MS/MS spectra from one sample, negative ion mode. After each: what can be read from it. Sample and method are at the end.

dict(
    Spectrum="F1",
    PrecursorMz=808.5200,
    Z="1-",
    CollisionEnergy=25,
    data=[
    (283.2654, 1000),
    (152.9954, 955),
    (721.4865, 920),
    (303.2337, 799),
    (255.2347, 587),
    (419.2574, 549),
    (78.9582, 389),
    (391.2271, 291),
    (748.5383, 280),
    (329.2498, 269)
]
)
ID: Ion C44H75NO10P-, likely [M-H]- of C44H76NO10P; structure open. Class: Glycerophospholipids. Confidence 0.99. tR 8.9 min.
Peaks: 152.9954 = C3H6O5P-; 283.2654 = C18H35O2-; 303.2337 = C20H31O2-; 329.2498 = C22H33O2-; 391.2271 = C19H36O6P-; 419.2574 = C21H40O6P-

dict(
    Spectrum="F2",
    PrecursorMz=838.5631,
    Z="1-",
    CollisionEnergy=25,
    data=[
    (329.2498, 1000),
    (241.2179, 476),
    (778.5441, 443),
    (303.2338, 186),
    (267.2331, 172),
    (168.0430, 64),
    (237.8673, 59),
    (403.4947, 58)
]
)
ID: [M+HCOO]- of PC 37:5, C45H80NO8P (rule-based lipid annotation). tR 8.9 min.
Peaks: 168.0430 = C4H11NO4P-; 241.2179 = C15H29O2-; 267.2331 = C17H31O2-; 303.2338 = C20H31O2-; 329.2498 = C22H33O2-

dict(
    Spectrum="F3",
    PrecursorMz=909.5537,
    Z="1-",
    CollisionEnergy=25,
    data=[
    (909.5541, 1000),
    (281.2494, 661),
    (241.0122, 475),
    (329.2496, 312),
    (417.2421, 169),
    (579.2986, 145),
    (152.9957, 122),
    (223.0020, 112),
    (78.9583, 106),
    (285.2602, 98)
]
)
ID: Fragments are those of a phosphatidylinositol. Mass fits PI 18:1_22:5, C49H83O13P, as [M-H]-. tR 8.9 min.
Peaks: 78.9583 = O3P-; 152.9957 = C3H6O5P-; 223.0020 = C6H8O7P-; 241.0122 = C6H10O8P-; 281.2494 = C18H33O2-; 285.2602 = C21H33-; 329.2496 = C22H33O2-; 417.2421 = C21H38O6P-; 909.5541 = precursor

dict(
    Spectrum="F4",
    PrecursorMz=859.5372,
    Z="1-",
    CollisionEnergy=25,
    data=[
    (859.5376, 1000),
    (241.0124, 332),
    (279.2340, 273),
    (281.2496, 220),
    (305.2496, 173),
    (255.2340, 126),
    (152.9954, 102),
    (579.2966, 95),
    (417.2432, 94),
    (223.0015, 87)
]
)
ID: phosphatidylinositol; PI 36:3; C45H81O13P; [M-H]-. tR 8.8 min.
Peaks: 152.9954 = C3H6O5P-; 223.0015 = C6H8O7P-; 241.0124 = C6H10O8P-; 255.2340 = C16H31O2-; 279.2340 = C18H31O2-; 281.2496 = C18H33O2-; 305.2496 = C20H33O2-; 417.2432 = C21H38O6P-; 579.2966 = C27H48O11P-; 859.5376 = precursor

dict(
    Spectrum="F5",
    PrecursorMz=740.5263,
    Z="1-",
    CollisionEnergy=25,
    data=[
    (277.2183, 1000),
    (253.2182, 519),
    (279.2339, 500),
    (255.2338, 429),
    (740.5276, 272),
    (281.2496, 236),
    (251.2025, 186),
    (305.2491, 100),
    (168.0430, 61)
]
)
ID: The ion is C41H75NO8P-. Class: Glycerophospholipids. Confidence 1.00. tR 8.9 min.
Peaks: 168.0430 = C4H11NO4P-; 251.2025 = C16H27O2-; 253.2182 = C16H29O2-; 255.2338 = C16H31O2-; 277.2183 = C18H29O2-; 279.2339 = C18H31O2-; 281.2496 = C18H33O2-; 305.2491 = C20H33O2-; 740.5276 = precursor

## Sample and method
Sample origin: Homo sapiens
Mass spectrometer: ABI Sciex 6600 TripleTOF
Strain: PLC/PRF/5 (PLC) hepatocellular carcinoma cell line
Material: Cultured cells
Genotype: wild type
Run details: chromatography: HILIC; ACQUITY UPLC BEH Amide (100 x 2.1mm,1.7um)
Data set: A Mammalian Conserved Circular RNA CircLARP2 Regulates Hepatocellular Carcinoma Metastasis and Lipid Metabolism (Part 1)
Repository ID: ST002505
